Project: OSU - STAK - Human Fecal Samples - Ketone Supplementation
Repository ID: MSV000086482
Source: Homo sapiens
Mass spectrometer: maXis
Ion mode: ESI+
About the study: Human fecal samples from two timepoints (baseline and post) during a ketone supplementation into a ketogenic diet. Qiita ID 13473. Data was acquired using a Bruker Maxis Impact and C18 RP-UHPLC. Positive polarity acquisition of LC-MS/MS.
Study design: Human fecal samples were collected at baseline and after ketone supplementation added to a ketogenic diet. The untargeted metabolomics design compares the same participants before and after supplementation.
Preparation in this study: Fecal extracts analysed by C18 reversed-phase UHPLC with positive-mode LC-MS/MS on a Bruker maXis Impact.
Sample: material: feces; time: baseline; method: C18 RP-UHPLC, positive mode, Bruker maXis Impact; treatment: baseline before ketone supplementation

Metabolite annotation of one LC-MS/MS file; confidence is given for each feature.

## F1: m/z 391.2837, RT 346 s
# large
145.1010 [C11H13+], 147.1167 [C11H15+], 309.2570 [C23H33+ loss of CH6O4], 355.2632 [C24H35O2+ loss of 2 H2O]
# medium
133.1012 [C10H13+], 149.1320 [C11H17+], 159.1168 [C12H15+], 161.1333 [C12H17+], 199.1469, 201.1636 [C15H21+ loss of C9H18O4], 213.1639 [C16H21+ loss of C8H18O4], 215.1786 [C16H23+ loss of C8H16O4], 310.2592, 325.2512, 337.2517 [C24H33O+ loss of 3 H2O]
# small
107.0859 [C8H11+], 109.1017 [C8H13+], 119.0858 [C9H11+], 121.1013 [C9H13+], 131.0864 [C10H11+], 146.1037, 157.1016 [C12H13+], 185.1310, 187.1479 [C14H19+], 227.1420, 227.1798 [C17H23+ loss of C7H16O4], 353.2449, 356.2662
ID: Neutral formula C24H38O4 ([M+H]+); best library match 12-Ketolithocholic acid, SMILES CC(CCC(=O)O)C1CCC2C3CCC4CC(O)CCC4(C)C3CC(=O)C12C.

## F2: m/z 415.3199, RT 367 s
# large
397.3101 [C27H41O2+ loss of H2O]
# medium
119.0855 [C9H11+], 145.1013 [C11H13+], 147.1158, 159.1156, 173.1324 [C13H17+], 213.1616, 227.1793 [C17H23+ loss of C10H20O3], 357.2784, 398.3141
# small
95.0874, 105.0698 [C8H9+], 107.0854 [C8H11+], 109.1016 [C8H13+], 123.1180, 131.0857 [C10H11+], 133.0651, 133.1019 [C10H13+], 135.1169 [C10H15+], 157.1012 [C12H13+], 161.1315 [C12H17+], 171.1174 [C13H15+], 185.1304, 199.1463, 215.1765, 254.2004, 255.2092, 289.2147 [C19H29O2+ loss of C8H14O]
ID: Level 2: trihydroxycholestanoic acid | C27H46O5 | [M+H-2H2O]+ | CC(CCCC(C)C1CCC2C3C(O)CC4CC(O)CCC4(C)C3CC(O)C12C)C(=O)O

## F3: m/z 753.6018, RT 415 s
# large
359.2936 [C24H39O2+]
# medium
341.2831 [C24H37O+], 360.2968
# small
95.0868, 135.1166 [C10H15+], 149.1323 [C11H17+], 151.1112, 163.1477 [C12H19+], 169.1216, 177.1628 [C13H21+], 181.1217, 191.1780, 195.1374 [C12H19O2+], 203.1786, 205.1580, 205.1939, 209.1525 [C13H21O2+], 217.1936, 223.1680, 231.2096, 235.1672, 245.2250, 249.1838 [C16H25O2+], 263.1990, 277.2144, 323.2716 [C24H35+], 342.2858, 361.3005
ID: Ion formula C48H81O6+; adduct and structure open. Confidence 1.00.

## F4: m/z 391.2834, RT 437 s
# large
137.0597 [C8H9O2+]
# medium
109.0661, 163.0761 [C10H11O2+], 177.0903 [C11H13O2+]
# small
97.0661, 101.0605 [C5H9O2+], 115.0737, 123.0819, 138.0611, 145.1010 [C11H13+], 149.0235 [C8H5O3+], 151.1118 [C10H15O+], 165.0891, 169.0857 [C9H13O3+], 191.1086, 229.1944 [C17H25+ loss of C7H14O4], 335.2167, 373.2690, 389.3095, 391.2848 [C24H39O4+ precursor]
ID: Ion formula C24H39O4+; adduct and structure open. Confidence 0.99.

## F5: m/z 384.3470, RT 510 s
# large
338.3419 [C22H44NO+ loss of CH2O2]
# medium
83.0878, 85.1031, 93.0720, 95.0868, 97.1028, 111.0814 [C7H11O+], 111.1174 [C8H15+], 114.0921 [C6H12NO+], 121.1014 [C9H13+], 123.0422, 125.0951 [C8H13O+], 128.1066 [C7H14NO+], 135.1172 [C10H15+], 139.1113 [C9H15O+], 149.1325 [C11H17+], 156.1385 [C9H18NO+], 163.1466, 170.1547 [C10H20NO+], 255.1205, 303.3055 [C22H39+ loss of CH7NO3], 321.3161 [C22H41O+ loss of CH5NO2], 339.3420
# small
97.0661, 100.0760 [C5H10NO+], 109.1014 [C8H13+], 153.1268 [C10H17O+], 183.0608
ID: Ion formula C23H46NO3+; adduct and structure open. Confidence 1.00.

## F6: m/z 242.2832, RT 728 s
# large
142.1588 [C9H20N+ loss of C7H16], 242.2829 [C16H36N+ precursor]
# medium
100.1134, 184.2066 [C12H26N+ loss of C4H10], 186.2216 [C12H28N+ loss of C4H8]
# small
74.0986, 128.1429, 130.1595 [C8H20N+ loss of C8H16], 143.1624, 187.2269, 198.2209
ID: Best structure, with high confidence: Tetrabutylammonium, CCCC[N+](CCCC)(CCCC)CCCC (C16H36N, [M]+). Class: Organonitrogen compounds. Confidence 0.97.
Possible structures for C16H36N [M]+ (probability): Tetrabutylammonium, CCCC[N+](CCCC)(CCCC)CCCC (97%); not listed (3%)
